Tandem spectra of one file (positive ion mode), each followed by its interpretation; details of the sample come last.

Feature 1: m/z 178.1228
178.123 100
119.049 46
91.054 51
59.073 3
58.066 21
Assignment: Fragment formulas: 119.049 C8H7O+, 91.054 C7H7+, 58.066 C3H8N+. Ion formula C11H16NO+; adduct and structure open. It comes off at 14.5 min.
Structure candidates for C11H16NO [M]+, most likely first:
- (3-formylphenyl)methyl-trimethylazanium, C[N+](C)(C)Cc1cccc(C=O)c1 0.34
- (2-formylphenyl)methyl-trimethylazanium, C[N+](C)(C)Cc1ccccc1C=O 0.27
- trimethyl(phenacyl)azanium, C[N+](C)(C)CC(=O)c1ccccc1 0.16
- (4-formylphenyl)methyl-trimethylazanium, C[N+](C)(C)Cc1ccc(C=O)cc1 0.04
- not listed 0.19

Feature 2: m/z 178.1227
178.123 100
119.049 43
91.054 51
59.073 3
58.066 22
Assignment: Ion formula C11H16NO+; adduct and structure open. It comes off at 14.6 min.
Structure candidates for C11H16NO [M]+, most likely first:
- (3-formylphenyl)methyl-trimethylazanium, C[N+](C)(C)Cc1cccc(C=O)c1 0.34
- (2-formylphenyl)methyl-trimethylazanium, C[N+](C)(C)Cc1ccccc1C=O 0.27
- trimethyl(phenacyl)azanium, C[N+](C)(C)CC(=O)c1ccccc1 0.16
- (4-formylphenyl)methyl-trimethylazanium, C[N+](C)(C)Cc1ccc(C=O)cc1 0.04
- not listed 0.19

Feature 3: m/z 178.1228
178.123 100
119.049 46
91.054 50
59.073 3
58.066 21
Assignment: Fragments: 119.049 C8H7O+, 91.054 C7H7+, 58.066 C3H8N+. Ion formula C11H16NO+; adduct and structure open. It comes off at 14.8 min.
Structure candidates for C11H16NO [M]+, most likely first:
- (3-formylphenyl)methyl-trimethylazanium, C[N+](C)(C)Cc1cccc(C=O)c1 0.34
- (2-formylphenyl)methyl-trimethylazanium, C[N+](C)(C)Cc1ccccc1C=O 0.27
- trimethyl(phenacyl)azanium, C[N+](C)(C)CC(=O)c1ccccc1 0.16
- (4-formylphenyl)methyl-trimethylazanium, C[N+](C)(C)Cc1ccc(C=O)cc1 0.04
- not listed 0.19

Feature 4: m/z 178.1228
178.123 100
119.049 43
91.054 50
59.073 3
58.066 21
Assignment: Main product ions: 119.049 C8H7O+, 91.054 C7H7+. Ion formula C11H16NO+; adduct and structure open. It comes off at 14.9 min.
Structure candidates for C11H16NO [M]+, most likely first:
- (3-formylphenyl)methyl-trimethylazanium, C[N+](C)(C)Cc1cccc(C=O)c1 0.34
- (2-formylphenyl)methyl-trimethylazanium, C[N+](C)(C)Cc1ccccc1C=O 0.27
- trimethyl(phenacyl)azanium, C[N+](C)(C)CC(=O)c1ccccc1 0.16
- (4-formylphenyl)methyl-trimethylazanium, C[N+](C)(C)Cc1ccc(C=O)cc1 0.04
- not listed 0.19

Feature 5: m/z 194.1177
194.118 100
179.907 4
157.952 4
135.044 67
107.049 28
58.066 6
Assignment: Peaks explained: 135.044 C8H7O2+, 107.049 C7H7O+, 58.066 C3H8N+. Ion formula C11H16NO2+; adduct and structure open. It comes off at 14.9 min.

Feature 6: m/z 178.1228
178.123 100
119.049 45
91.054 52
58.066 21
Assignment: Ion formula C11H16NO+; adduct and structure open. It comes off at 15.0 min.
Structure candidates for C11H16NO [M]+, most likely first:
- (3-formylphenyl)methyl-trimethylazanium, C[N+](C)(C)Cc1cccc(C=O)c1 0.34
- (2-formylphenyl)methyl-trimethylazanium, C[N+](C)(C)Cc1ccccc1C=O 0.27
- trimethyl(phenacyl)azanium, C[N+](C)(C)CC(=O)c1ccccc1 0.16
- (4-formylphenyl)methyl-trimethylazanium, C[N+](C)(C)Cc1ccc(C=O)cc1 0.04
- not listed 0.19

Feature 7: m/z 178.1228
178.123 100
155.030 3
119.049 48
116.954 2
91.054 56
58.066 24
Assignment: Ion formula C11H16NO+; adduct and structure open. It comes off at 15.2 min.
Structure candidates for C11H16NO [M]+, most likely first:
- (3-formylphenyl)methyl-trimethylazanium, C[N+](C)(C)Cc1cccc(C=O)c1 0.34
- (2-formylphenyl)methyl-trimethylazanium, C[N+](C)(C)Cc1ccccc1C=O 0.27
- trimethyl(phenacyl)azanium, C[N+](C)(C)CC(=O)c1ccccc1 0.16
- (4-formylphenyl)methyl-trimethylazanium, C[N+](C)(C)Cc1ccc(C=O)cc1 0.04
- not listed 0.19

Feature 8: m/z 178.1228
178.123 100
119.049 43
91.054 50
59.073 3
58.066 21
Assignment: Ion formula C11H16NO+; adduct and structure open. It comes off at 15.3 min.
Structure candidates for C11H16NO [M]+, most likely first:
- (3-formylphenyl)methyl-trimethylazanium, C[N+](C)(C)Cc1cccc(C=O)c1 0.34
- (2-formylphenyl)methyl-trimethylazanium, C[N+](C)(C)Cc1ccccc1C=O 0.27
- trimethyl(phenacyl)azanium, C[N+](C)(C)CC(=O)c1ccccc1 0.16
- (4-formylphenyl)methyl-trimethylazanium, C[N+](C)(C)Cc1ccc(C=O)cc1 0.04
- not listed 0.19

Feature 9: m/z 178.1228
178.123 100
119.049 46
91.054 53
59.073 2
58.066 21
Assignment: Ion formula C11H16NO+; adduct and structure open. Likely class: Benzene and substituted derivatives. It comes off at 15.5 min.
Structure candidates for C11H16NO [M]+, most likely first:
- (3-formylphenyl)methyl-trimethylazanium, C[N+](C)(C)Cc1cccc(C=O)c1 0.34
- (2-formylphenyl)methyl-trimethylazanium, C[N+](C)(C)Cc1ccccc1C=O 0.27
- trimethyl(phenacyl)azanium, C[N+](C)(C)CC(=O)c1ccccc1 0.16
- (4-formylphenyl)methyl-trimethylazanium, C[N+](C)(C)Cc1ccc(C=O)cc1 0.04
- not listed 0.19

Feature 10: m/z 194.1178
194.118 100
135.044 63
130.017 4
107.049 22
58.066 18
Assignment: Likely formula C11H16NO2 ([M]+, ion C11H16NO2+). It comes off at 15.5 min.
Structure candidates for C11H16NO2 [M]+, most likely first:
- (4-carboxyphenyl)methyl-trimethylazanium, C[N+](C)(C)Cc1ccc(C(=O)O)cc1 0.52
- (3-carboxyphenyl)methyl-trimethylazanium, C[N+](C)(C)Cc1cccc(C(=O)O)c1 0.06
- not listed 0.42

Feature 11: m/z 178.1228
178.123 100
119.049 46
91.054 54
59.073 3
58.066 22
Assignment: Ion formula C11H16NO+; adduct and structure open. It comes off at 15.6 min.
Structure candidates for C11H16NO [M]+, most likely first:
- (3-formylphenyl)methyl-trimethylazanium, C[N+](C)(C)Cc1cccc(C=O)c1 0.34
- (2-formylphenyl)methyl-trimethylazanium, C[N+](C)(C)Cc1ccccc1C=O 0.27
- trimethyl(phenacyl)azanium, C[N+](C)(C)CC(=O)c1ccccc1 0.16
- (4-formylphenyl)methyl-trimethylazanium, C[N+](C)(C)Cc1ccc(C=O)cc1 0.04
- not listed 0.19

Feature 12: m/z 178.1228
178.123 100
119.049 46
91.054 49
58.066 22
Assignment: Ion formula C11H16NO+; adduct and structure open. Likely class: Benzene and substituted derivatives. It comes off at 15.7 min.
Structure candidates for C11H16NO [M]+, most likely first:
- (3-formylphenyl)methyl-trimethylazanium, C[N+](C)(C)Cc1cccc(C=O)c1 0.34
- (2-formylphenyl)methyl-trimethylazanium, C[N+](C)(C)Cc1ccccc1C=O 0.27
- trimethyl(phenacyl)azanium, C[N+](C)(C)CC(=O)c1ccccc1 0.16
- (4-formylphenyl)methyl-trimethylazanium, C[N+](C)(C)Cc1ccc(C=O)cc1 0.04
- not listed 0.19

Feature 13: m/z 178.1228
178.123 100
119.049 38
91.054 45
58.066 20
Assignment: Fragment formulas: 119.049 C8H7O+, 91.054 C7H7+, 58.066 C3H8N+. Ion formula C11H16NO+; adduct and structure open. Likely class: Benzene and substituted derivatives. It comes off at 15.9 min.
Structure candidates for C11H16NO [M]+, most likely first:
- (3-formylphenyl)methyl-trimethylazanium, C[N+](C)(C)Cc1cccc(C=O)c1 0.34
- (2-formylphenyl)methyl-trimethylazanium, C[N+](C)(C)Cc1ccccc1C=O 0.27
- trimethyl(phenacyl)azanium, C[N+](C)(C)CC(=O)c1ccccc1 0.16
- (4-formylphenyl)methyl-trimethylazanium, C[N+](C)(C)Cc1ccc(C=O)cc1 0.04
- not listed 0.19

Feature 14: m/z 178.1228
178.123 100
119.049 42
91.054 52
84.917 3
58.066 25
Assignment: Fragments: 119.049 C8H7O+, 91.054 C7H7+, 58.066 C3H8N+. Likely formula C11H15NO ([M+H]+, ion C11H16NO+). It comes off at 16.0 min.

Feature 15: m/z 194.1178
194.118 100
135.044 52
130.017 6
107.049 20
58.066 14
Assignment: Likely formula C11H16NO2 ([M]+, ion C11H16NO2+). It comes off at 16.1 min.
Structure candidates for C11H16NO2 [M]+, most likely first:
- (4-carboxyphenyl)methyl-trimethylazanium, C[N+](C)(C)Cc1ccc(C(=O)O)cc1 0.52
- (3-carboxyphenyl)methyl-trimethylazanium, C[N+](C)(C)Cc1cccc(C(=O)O)c1 0.06
- not listed 0.42

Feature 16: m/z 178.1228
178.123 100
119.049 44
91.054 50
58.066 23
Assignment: Ion formula C11H16NO+; adduct and structure open. It comes off at 16.2 min.
Structure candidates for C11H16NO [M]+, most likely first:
- (3-formylphenyl)methyl-trimethylazanium, C[N+](C)(C)Cc1cccc(C=O)c1 0.34
- (2-formylphenyl)methyl-trimethylazanium, C[N+](C)(C)Cc1ccccc1C=O 0.27
- trimethyl(phenacyl)azanium, C[N+](C)(C)CC(=O)c1ccccc1 0.16
- (4-formylphenyl)methyl-trimethylazanium, C[N+](C)(C)Cc1ccc(C=O)cc1 0.04
- not listed 0.19

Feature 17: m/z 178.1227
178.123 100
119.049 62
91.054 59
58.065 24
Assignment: Ion formula C11H16NO+; adduct and structure open. Likely class: Benzene and substituted derivatives. It comes off at 16.3 min.
Structure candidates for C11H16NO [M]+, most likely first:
- (3-formylphenyl)methyl-trimethylazanium, C[N+](C)(C)Cc1cccc(C=O)c1 0.34
- (2-formylphenyl)methyl-trimethylazanium, C[N+](C)(C)Cc1ccccc1C=O 0.27
- trimethyl(phenacyl)azanium, C[N+](C)(C)CC(=O)c1ccccc1 0.16
- (4-formylphenyl)methyl-trimethylazanium, C[N+](C)(C)Cc1ccc(C=O)cc1 0.04
- not listed 0.19

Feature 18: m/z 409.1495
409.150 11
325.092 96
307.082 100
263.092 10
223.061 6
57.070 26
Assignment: Likely formula C20H24O9 ([M+H]+, ion C20H25O9+). It comes off at 16.4 min.

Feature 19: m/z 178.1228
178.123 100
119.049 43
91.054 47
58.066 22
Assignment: Ion formula C11H16NO+; adduct and structure open. Likely class: Benzene and substituted derivatives. It comes off at 16.5 min.
Structure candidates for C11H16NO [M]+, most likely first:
- (3-formylphenyl)methyl-trimethylazanium, C[N+](C)(C)Cc1cccc(C=O)c1 0.34
- (2-formylphenyl)methyl-trimethylazanium, C[N+](C)(C)Cc1ccccc1C=O 0.27
- trimethyl(phenacyl)azanium, C[N+](C)(C)CC(=O)c1ccccc1 0.16
- (4-formylphenyl)methyl-trimethylazanium, C[N+](C)(C)Cc1ccc(C=O)cc1 0.04
- not listed 0.19

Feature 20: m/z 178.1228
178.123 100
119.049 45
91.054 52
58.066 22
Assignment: Ion formula C11H16NO+; adduct and structure open. It comes off at 16.6 min.
Structure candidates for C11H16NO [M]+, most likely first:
- (3-formylphenyl)methyl-trimethylazanium, C[N+](C)(C)Cc1cccc(C=O)c1 0.34
- (2-formylphenyl)methyl-trimethylazanium, C[N+](C)(C)Cc1ccccc1C=O 0.27
- trimethyl(phenacyl)azanium, C[N+](C)(C)CC(=O)c1ccccc1 0.16
- (4-formylphenyl)methyl-trimethylazanium, C[N+](C)(C)Cc1ccc(C=O)cc1 0.04
- not listed 0.19

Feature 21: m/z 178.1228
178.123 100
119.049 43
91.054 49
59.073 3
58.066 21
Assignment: Ion formula C11H16NO+; adduct and structure open. It comes off at 16.7 min.
Structure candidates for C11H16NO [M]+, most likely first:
- (3-formylphenyl)methyl-trimethylazanium, C[N+](C)(C)Cc1cccc(C=O)c1 0.34
- (2-formylphenyl)methyl-trimethylazanium, C[N+](C)(C)Cc1ccccc1C=O 0.27
- trimethyl(phenacyl)azanium, C[N+](C)(C)CC(=O)c1ccccc1 0.16
- (4-formylphenyl)methyl-trimethylazanium, C[N+](C)(C)Cc1ccc(C=O)cc1 0.04
- not listed 0.19

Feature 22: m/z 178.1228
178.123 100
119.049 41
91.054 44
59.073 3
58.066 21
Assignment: Ion formula C11H16NO+; adduct and structure open. Likely class: Benzene and substituted derivatives. It comes off at 16.9 min.
Structure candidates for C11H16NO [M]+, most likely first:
- (3-formylphenyl)methyl-trimethylazanium, C[N+](C)(C)Cc1cccc(C=O)c1 0.34
- (2-formylphenyl)methyl-trimethylazanium, C[N+](C)(C)Cc1ccccc1C=O 0.27
- trimethyl(phenacyl)azanium, C[N+](C)(C)CC(=O)c1ccccc1 0.16
- (4-formylphenyl)methyl-trimethylazanium, C[N+](C)(C)Cc1ccc(C=O)cc1 0.04
- not listed 0.19

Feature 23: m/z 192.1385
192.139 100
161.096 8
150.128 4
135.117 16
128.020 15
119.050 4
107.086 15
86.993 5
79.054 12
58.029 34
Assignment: Likely formula C12H17NO ([M+H]+, ion C12H18NO+). Likely class: Benzene and substituted derivatives. It comes off at 17.0 min.
Structure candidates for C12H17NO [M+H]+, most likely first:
- 3,4-diethyl-N-methylbenzamide, CCc1ccc(C(=O)NC)cc1CC 0.08
- 3,5-diethyl-N-methylbenzamide, CCc1cc(CC)cc(C(=O)NC)c1 0.06
- not listed 0.86

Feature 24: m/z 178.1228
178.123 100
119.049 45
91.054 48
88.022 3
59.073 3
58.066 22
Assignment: Fragments: 119.049 C8H7O+, 91.054 C7H7+, 58.066 C3H8N+. Ion formula C11H16NO+; adduct and structure open. It comes off at 17.0 min.
Structure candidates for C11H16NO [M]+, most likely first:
- (3-formylphenyl)methyl-trimethylazanium, C[N+](C)(C)Cc1cccc(C=O)c1 0.34
- (2-formylphenyl)methyl-trimethylazanium, C[N+](C)(C)Cc1ccccc1C=O 0.27
- trimethyl(phenacyl)azanium, C[N+](C)(C)CC(=O)c1ccccc1 0.16
- (4-formylphenyl)methyl-trimethylazanium, C[N+](C)(C)Cc1ccc(C=O)cc1 0.04
- not listed 0.19

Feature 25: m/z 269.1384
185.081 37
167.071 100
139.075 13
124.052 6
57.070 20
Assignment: Fragment formulas: 185.081 C9H13O4+, 167.071 C9H11O3+, 57.070 C4H9+. Ion formula C14H21O5+; adduct and structure open. It comes off at 17.1 min.

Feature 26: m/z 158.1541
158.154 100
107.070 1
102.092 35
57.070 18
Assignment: Peaks explained: 102.092 C5H12NO+, 57.070 C4H9+. Likely formula C9H19NO ([M+H]+, ion C9H20NO+). It comes off at 17.1 min.

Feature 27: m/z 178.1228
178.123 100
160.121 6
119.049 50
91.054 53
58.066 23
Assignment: Assigned ions: 119.049 C8H7O+, 91.054 C7H7+, 58.066 C3H8N+. Ion formula C11H16NO+; adduct and structure open. It comes off at 17.1 min.
Structure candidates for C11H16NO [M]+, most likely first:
- (3-formylphenyl)methyl-trimethylazanium, C[N+](C)(C)Cc1cccc(C=O)c1 0.34
- (2-formylphenyl)methyl-trimethylazanium, C[N+](C)(C)Cc1ccccc1C=O 0.27
- trimethyl(phenacyl)azanium, C[N+](C)(C)CC(=O)c1ccccc1 0.16
- (4-formylphenyl)methyl-trimethylazanium, C[N+](C)(C)Cc1ccc(C=O)cc1 0.04
- not listed 0.19

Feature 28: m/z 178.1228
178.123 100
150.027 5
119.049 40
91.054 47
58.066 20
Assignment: Ion formula C11H16NO+; adduct and structure open. It comes off at 17.3 min.
Structure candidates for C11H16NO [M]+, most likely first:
- (3-formylphenyl)methyl-trimethylazanium, C[N+](C)(C)Cc1cccc(C=O)c1 0.34
- (2-formylphenyl)methyl-trimethylazanium, C[N+](C)(C)Cc1ccccc1C=O 0.27
- trimethyl(phenacyl)azanium, C[N+](C)(C)CC(=O)c1ccccc1 0.16
- (4-formylphenyl)methyl-trimethylazanium, C[N+](C)(C)Cc1ccc(C=O)cc1 0.04
- not listed 0.19

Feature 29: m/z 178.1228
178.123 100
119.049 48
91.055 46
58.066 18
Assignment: Fragment formulas: 119.049 C8H7O+, 91.055 C7H7+. Ion formula C11H16NO+; adduct and structure open. Likely class: Benzene and substituted derivatives. It comes off at 17.4 min.
Structure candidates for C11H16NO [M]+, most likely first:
- (3-formylphenyl)methyl-trimethylazanium, C[N+](C)(C)Cc1cccc(C=O)c1 0.34
- (2-formylphenyl)methyl-trimethylazanium, C[N+](C)(C)Cc1ccccc1C=O 0.27
- trimethyl(phenacyl)azanium, C[N+](C)(C)CC(=O)c1ccccc1 0.16
- (4-formylphenyl)methyl-trimethylazanium, C[N+](C)(C)Cc1ccc(C=O)cc1 0.04
- not listed 0.19

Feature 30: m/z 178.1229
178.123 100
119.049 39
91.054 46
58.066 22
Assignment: Ion formula C11H16NO+; adduct and structure open. It comes off at 17.6 min.
Structure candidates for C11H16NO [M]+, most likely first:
- (3-formylphenyl)methyl-trimethylazanium, C[N+](C)(C)Cc1cccc(C=O)c1 0.34
- (2-formylphenyl)methyl-trimethylazanium, C[N+](C)(C)Cc1ccccc1C=O 0.27
- trimethyl(phenacyl)azanium, C[N+](C)(C)CC(=O)c1ccccc1 0.16
- (4-formylphenyl)methyl-trimethylazanium, C[N+](C)(C)Cc1ccc(C=O)cc1 0.04
- not listed 0.19

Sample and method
Sample origin: Camellia sinensis
Mass spectrometer: Thermo Q-Exactive Focus
Material: dark tea leaves
Dataset: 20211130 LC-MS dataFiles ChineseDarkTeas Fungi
